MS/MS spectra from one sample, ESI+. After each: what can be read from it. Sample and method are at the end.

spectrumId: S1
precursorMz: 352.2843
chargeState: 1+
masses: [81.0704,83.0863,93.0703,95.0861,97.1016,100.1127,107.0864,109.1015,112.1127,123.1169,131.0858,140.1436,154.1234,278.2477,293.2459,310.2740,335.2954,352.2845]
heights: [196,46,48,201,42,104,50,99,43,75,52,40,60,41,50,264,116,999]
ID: The ion is C21H38NO3+. Observed at 7.5 min.
Fragment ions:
81.0704: C6H9+
83.0863: C6H11+
93.0703: C7H9+
95.0861: C7H11+
97.1016: C7H13+
100.1127: C6H14N+
107.0864: C8H11+
109.1015: C8H13+
112.1127: C7H14N+
123.1169: C9H15+
131.0858: C10H11+
140.1436: C9H18N+
154.1234: C9H16NO+
278.2477: C18H32NO+
310.2740: C19H36NO2+
352.2845: precursor

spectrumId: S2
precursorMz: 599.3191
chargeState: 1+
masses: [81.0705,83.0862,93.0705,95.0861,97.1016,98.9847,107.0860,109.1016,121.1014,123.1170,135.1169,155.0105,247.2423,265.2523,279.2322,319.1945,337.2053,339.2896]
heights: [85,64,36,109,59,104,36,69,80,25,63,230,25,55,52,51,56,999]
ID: [M+H]+ of LPI 18:1, C27H51O12P. Observed at 7.5 min.
Fragment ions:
81.0705: C6H9+
83.0862: C6H11+
95.0861: C7H11+
97.1016: C7H13+
98.9847: H4O4P+
109.1016: C8H13+
155.0105: C3H8O5P+
265.2523: C18H33O+
279.2322: C18H31O2+
339.2896: C21H39O3+

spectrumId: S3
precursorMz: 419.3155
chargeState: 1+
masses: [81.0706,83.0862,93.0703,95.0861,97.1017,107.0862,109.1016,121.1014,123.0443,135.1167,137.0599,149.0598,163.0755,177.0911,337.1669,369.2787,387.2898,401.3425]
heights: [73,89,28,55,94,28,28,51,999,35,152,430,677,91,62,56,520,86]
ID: The ion is C26H43O4+. Observed at 7.6 min.
Fragment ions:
81.0706: C6H9+
83.0862: C6H11+
95.0861: C7H11+
97.1017: C7H13+
123.0443: C7H7O2+
137.0599: C8H9O2+
149.0598: C9H9O2+
163.0755: C10H11O2+
177.0911: C11H13O2+
369.2787: C25H37O2+
387.2898: C25H39O3+

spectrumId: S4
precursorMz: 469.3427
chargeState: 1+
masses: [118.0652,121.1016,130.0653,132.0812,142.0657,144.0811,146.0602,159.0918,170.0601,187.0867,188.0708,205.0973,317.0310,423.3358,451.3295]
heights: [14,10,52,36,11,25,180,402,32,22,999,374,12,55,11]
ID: Ion C29H45N2O3+, likely [M+H]+ of C29H44N2O3; structure open. Observed at 7.6 min.
Fragment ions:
130.0653: C9H8N+
146.0602: C9H8NO+
159.0918: C10H11N2+
188.0708: C11H10NO2+
205.0973: C11H13N2O2+

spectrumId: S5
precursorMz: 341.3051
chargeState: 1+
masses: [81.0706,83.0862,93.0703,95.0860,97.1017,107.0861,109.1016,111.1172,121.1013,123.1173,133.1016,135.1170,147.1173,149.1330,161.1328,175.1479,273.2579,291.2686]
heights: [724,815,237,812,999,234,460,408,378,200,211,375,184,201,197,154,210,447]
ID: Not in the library, but it fragments like Methyl 12-hydroxyoctadecanoate (CCCCCCC(O)CCCCCCCCCCC(=O)OC) offset by +26.0157 = +C2H2. Likely C21H40O3, observed as [M+H]+. The link is tentative. Observed at 7.6 min.
Fragment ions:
81.0706: C6H9+
83.0862: C6H11+
93.0703: C7H9+
95.0860: C7H11+
97.1017: C7H13+
107.0861: C8H11+
109.1016: C8H13+
111.1172: C8H15+
123.1173: C9H15+
133.1016: C10H13+
147.1173: C11H15+
149.1330: C11H17+
161.1328: C12H17+
175.1479: C13H19+
273.2579: C20H33+
291.2686: C20H35O+

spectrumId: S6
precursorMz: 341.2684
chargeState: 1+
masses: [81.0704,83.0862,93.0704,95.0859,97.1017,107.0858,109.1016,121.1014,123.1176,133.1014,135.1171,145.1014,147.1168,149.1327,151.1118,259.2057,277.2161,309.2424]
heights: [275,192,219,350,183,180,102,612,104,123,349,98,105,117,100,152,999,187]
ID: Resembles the [M+H]+ spectrum of FA 18:2 ethyl ester (m/z 309.2788); the precursor differs by +O2. That gives C20H36O4 ([M+H]+). The formula is firmer than the structure. Observed at 7.7 min.
Fragment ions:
81.0704: C6H9+
83.0862: C6H11+
93.0704: C7H9+
95.0859: C7H11+
97.1017: C7H13+
107.0858: C8H11+
109.1016: C8H13+
123.1176: C9H15+
133.1014: C10H13+
147.1168: C11H15+
149.1327: C11H17+
151.1118: C10H15O+
277.2161: C18H29O2+

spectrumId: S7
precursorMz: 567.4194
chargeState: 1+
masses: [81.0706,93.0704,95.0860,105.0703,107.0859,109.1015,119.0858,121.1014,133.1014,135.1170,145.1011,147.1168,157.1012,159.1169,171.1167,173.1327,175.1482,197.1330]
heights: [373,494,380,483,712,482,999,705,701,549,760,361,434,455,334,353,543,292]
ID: Ion C40H55O2+, likely [M+H]+ of C40H54O2; structure open. Observed at 7.8 min.
Structure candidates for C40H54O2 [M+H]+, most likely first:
Diatoxanthin, CC(C#CC1=C(C)CC(O)CC1(C)C)=CC=CC(C)=CC=CC=C(C)C=CC=C(C)C=CC1=C(C)CC(O)CC1(C)C, p=11%
not listed, p=89%
Fragment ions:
81.0706: C6H9+
93.0704: C7H9+
95.0860: C7H11+
105.0703: C8H9+
107.0859: C8H11+
109.1015: C8H13+
119.0858: C9H11+
133.1014: C10H13+
145.1011: C11H13+
147.1168: C11H15+
157.1012: C12H13+
159.1169: C12H15+
171.1167: C13H15+
173.1327: C13H17+
175.1482: C13H19+
197.1330: C15H17+

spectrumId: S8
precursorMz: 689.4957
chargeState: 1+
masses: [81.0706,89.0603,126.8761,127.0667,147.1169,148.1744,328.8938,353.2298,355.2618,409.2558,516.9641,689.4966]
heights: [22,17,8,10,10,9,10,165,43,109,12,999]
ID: Ion C39H70NaO8+, likely [M+Na]+ of C39H70O8; structure open. Observed at 7.9 min.
Fragment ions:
81.0706: C6H9+
147.1169: C11H15+
353.2298: C18H34NaO5+
355.2618: C22H36NaO2+
409.2558: C21H38NaO6+
689.4966: precursor

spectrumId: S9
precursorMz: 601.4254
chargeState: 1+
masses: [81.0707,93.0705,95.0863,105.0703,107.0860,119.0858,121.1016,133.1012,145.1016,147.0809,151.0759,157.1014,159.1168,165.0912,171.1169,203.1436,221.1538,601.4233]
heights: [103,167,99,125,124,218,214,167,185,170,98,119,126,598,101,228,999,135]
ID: The ion is C40H57O4+. Class: Prenol lipids. Observed at 7.9 min.
Fragment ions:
81.0707: C6H9+
93.0705: C7H9+
95.0863: C7H11+
105.0703: C8H9+
107.0860: C8H11+
119.0858: C9H11+
133.1012: C10H13+
145.1016: C11H13+
147.0809: C10H11O+
151.0759: C9H11O2+
157.1014: C12H13+
159.1168: C12H15+
165.0912: C10H13O2+
171.1169: C13H15+
203.1436: C14H19O+
221.1538: C14H21O2+
601.4233: precursor

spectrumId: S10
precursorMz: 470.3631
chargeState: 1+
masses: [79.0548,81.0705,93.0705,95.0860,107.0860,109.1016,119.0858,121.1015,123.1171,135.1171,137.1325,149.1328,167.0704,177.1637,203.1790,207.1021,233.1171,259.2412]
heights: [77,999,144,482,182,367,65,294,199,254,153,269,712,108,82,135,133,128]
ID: The ion is C30H48NO3+. Observed at 8.2 min.
Fragment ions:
79.0548: C6H7+
81.0705: C6H9+
93.0705: C7H9+
95.0860: C7H11+
107.0860: C8H11+
109.1016: C8H13+
119.0858: C9H11+
123.1171: C9H15+
137.1325: C10H17+
149.1328: C11H17+
167.0704: C9H11O3+
177.1637: C13H21+
203.1790: C15H23+
207.1021: C12H15O3+
233.1171: C14H17O3+

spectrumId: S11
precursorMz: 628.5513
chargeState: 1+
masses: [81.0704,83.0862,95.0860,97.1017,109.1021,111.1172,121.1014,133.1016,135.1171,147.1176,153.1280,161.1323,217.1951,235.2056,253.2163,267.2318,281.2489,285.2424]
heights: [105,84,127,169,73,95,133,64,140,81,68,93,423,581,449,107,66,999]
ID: Tentative composition C37H74NO6+. Observed at 8.2 min.
Fragment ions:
81.0704: C6H9+
83.0862: C6H11+
95.0860: C7H11+
97.1017: C7H13+
109.1021: C8H13+
111.1172: C8H15+
133.1016: C10H13+
147.1176: C11H15+
153.1280: C10H17O+
161.1323: C12H17+
217.1951: C16H25+
235.2056: C16H27O+
253.2163: C16H29O2+
267.2318: C17H31O2+
281.2489: C18H33O2+
285.2424: C17H33O3+

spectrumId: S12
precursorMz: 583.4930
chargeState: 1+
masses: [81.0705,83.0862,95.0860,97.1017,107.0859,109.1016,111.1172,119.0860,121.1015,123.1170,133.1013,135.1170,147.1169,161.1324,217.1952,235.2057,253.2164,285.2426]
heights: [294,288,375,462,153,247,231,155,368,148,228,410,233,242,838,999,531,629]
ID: Formula only (level 4): C35H66O6, [M+H]+. Observed at 8.2 min.
Fragment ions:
81.0705: C6H9+
83.0862: C6H11+
95.0860: C7H11+
97.1017: C7H13+
107.0859: C8H11+
109.1016: C8H13+
111.1172: C8H15+
119.0860: C9H11+
123.1170: C9H15+
133.1013: C10H13+
147.1169: C11H15+
161.1324: C12H17+
217.1952: C16H25+
235.2057: C16H27O+
253.2164: C16H29O2+
285.2426: C17H33O3+

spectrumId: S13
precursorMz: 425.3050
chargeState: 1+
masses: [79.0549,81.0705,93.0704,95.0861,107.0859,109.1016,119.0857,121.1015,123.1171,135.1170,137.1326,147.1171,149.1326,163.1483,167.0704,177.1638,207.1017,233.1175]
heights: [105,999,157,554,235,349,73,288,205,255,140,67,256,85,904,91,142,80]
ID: The ion is C28H41O3+. Observed at 8.3 min.
Fragment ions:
79.0549: C6H7+
81.0705: C6H9+
93.0704: C7H9+
95.0861: C7H11+
107.0859: C8H11+
109.1016: C8H13+
119.0857: C9H11+
123.1171: C9H15+
137.1326: C10H17+
147.1171: C11H15+
149.1326: C11H17+
163.1483: C12H19+
167.0704: C9H11O3+
177.1638: C13H21+
207.1017: C12H15O3+
233.1175: C14H17O3+

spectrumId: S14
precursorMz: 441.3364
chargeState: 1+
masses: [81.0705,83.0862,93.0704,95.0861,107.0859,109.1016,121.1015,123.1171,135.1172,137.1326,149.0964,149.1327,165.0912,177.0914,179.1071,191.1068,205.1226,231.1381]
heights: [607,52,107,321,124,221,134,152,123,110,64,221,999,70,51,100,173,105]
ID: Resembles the [M+H]+ spectrum of a known compound (CC(C)=CCCC(C)=CCCC(C)=CCC=C(C)CCc1cc(O)cc(O)c1O, m/z 399.2894); the precursor differs by +C3H6. Likely C29H44O3, observed as [M+H]+. Treat the relationship as a lead only. Observed at 8.3 min.
Fragment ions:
81.0705: C6H9+
93.0704: C7H9+
95.0861: C7H11+
107.0859: C8H11+
109.1016: C8H13+
123.1171: C9H15+
137.1326: C10H17+
149.0964: C10H13O+
149.1327: C11H17+
165.0912: C10H13O2+
177.0914: C11H13O2+
179.1071: C11H15O2+
191.1068: C12H15O2+
205.1226: C13H17O2+
231.1381: C15H19O2+

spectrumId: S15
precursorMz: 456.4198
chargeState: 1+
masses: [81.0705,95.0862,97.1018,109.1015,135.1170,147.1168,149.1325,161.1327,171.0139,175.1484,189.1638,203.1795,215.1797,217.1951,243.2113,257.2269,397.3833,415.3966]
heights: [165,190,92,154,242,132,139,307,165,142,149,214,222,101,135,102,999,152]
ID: Level 4: C29H50O | [M+CH3CN+H]+. Observed at 8.5 min.
Fragment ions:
81.0705: C6H9+
95.0862: C7H11+
97.1018: C7H13+
109.1015: C8H13+
147.1168: C11H15+
149.1325: C11H17+
161.1327: C12H17+
175.1484: C13H19+
189.1638: C14H21+
203.1795: C15H23+
215.1797: C16H23+
217.1951: C16H25+
243.2113: C18H27+
257.2269: C19H29+
397.3833: C29H49+

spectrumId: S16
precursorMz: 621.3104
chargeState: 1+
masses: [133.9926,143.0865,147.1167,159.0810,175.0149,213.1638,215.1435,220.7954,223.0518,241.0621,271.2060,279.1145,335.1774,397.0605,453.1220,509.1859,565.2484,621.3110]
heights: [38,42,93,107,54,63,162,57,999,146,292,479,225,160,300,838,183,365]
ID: Ion C33H51O7P2+, likely [M+H]+ of C33H50O7P2; structure open. Class: Benzene and substituted derivatives. Observed at 8.5 min.
Structure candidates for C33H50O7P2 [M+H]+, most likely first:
CC(C)(C)c1ccc(OP2OCC3(CO2)COP(=O)(Oc2ccc(C(C)(C)C)cc2C(C)(C)C)OC3)c(C(C)(C)C)c1, p=30%
CC(C)(C)c1ccc(OP2(=O)OCC3(CO2)COP(=O)(c2ccc(C(C)(C)C)cc2C(C)(C)C)OC3)c(C(C)(C)C)c1 (in silico), p=4%
not listed, p=66%
Fragment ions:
143.0865: C11H11+
147.1167: C11H15+
159.0810: C11H11O+
175.0149: C6H8O4P+
213.1638: C16H21+
215.1435: C15H19O+
223.0518: C11H12O3P+
241.0621: C11H14O4P+
271.2060: C19H27O+
279.1145: C15H20O3P+
335.1774: C19H28O3P+
397.0605: C17H19O7P2+
509.1859: C25H35O7P2+
565.2484: C29H43O7P2+
621.3110: precursor

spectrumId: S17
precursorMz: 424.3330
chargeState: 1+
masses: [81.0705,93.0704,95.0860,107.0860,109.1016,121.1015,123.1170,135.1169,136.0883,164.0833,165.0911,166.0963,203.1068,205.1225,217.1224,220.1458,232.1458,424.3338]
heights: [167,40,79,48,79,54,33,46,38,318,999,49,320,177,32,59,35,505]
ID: Level 4: C29H44O2+. Observed at 8.7 min.
Fragment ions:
81.0705: C6H9+
93.0704: C7H9+
95.0860: C7H11+
107.0860: C8H11+
109.1016: C8H13+
164.0833: C10H12O2+•
165.0911: C10H13O2+
203.1068: C13H15O2+
205.1225: C13H17O2+
424.3338: precursor

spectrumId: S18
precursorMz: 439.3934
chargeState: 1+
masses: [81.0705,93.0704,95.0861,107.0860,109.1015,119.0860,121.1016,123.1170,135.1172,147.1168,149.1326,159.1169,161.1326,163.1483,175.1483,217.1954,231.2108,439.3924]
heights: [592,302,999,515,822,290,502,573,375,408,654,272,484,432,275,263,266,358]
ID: Level 3: related to the [M+H-2H2O]+ ion of Protopanaxadiol, CC(C)=CCCC(C)(O)C1CCC2(C)C1C(O)CC1C3(C)CCC(O)C(C)(C)C3CCC12C, with +CH2 (+14.0157 Da). Ion formula C31H51O+. Most simply one more CH2 (methylated form or homolog), position undetermined. The scaffold is a hypothesis. Observed at 8.7 min.
Fragment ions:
81.0705: C6H9+
93.0704: C7H9+
95.0861: C7H11+
107.0860: C8H11+
109.1015: C8H13+
119.0860: C9H11+
123.1170: C9H15+
147.1168: C11H15+
149.1326: C11H17+
159.1169: C12H15+
161.1326: C12H17+
163.1483: C12H19+
175.1483: C13H19+
217.1954: C16H25+
231.2108: C17H27+
439.3924: precursor

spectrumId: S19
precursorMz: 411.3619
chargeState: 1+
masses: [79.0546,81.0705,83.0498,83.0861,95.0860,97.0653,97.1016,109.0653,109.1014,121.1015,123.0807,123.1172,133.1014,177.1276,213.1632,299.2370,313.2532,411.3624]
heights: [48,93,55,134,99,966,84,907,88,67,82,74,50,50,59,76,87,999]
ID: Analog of Brassicasterol (CC(C)C(C)C=CC(C)C1CCC2C3CC=C4CC(O)CCC4(C)C3CCC12C); mass difference +12.0000, +C. So [M+H]+ of C29H46O. The formula is firmer than the structure. Observed at 9.1 min.
Fragment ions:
79.0546: C6H7+
81.0705: C6H9+
83.0498: C5H7O+
83.0861: C6H11+
95.0860: C7H11+
97.0653: C6H9O+
97.1016: C7H13+
109.0653: C7H9O+
109.1014: C8H13+
123.0807: C8H11O+
123.1172: C9H15+
133.1014: C10H13+
177.1276: C12H17O+
411.3624: precursor

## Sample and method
Organism or sample type: Mus musculus
Mass spectrometer: Q Exactive
Material: feces
Health: healthy
Method: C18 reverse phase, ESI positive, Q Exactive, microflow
Extract: methanol-water (4:1)
Time: day 0
Treatment: iron-deficient diet
Dataset: 09182020 Mouse diet study microflow
Repository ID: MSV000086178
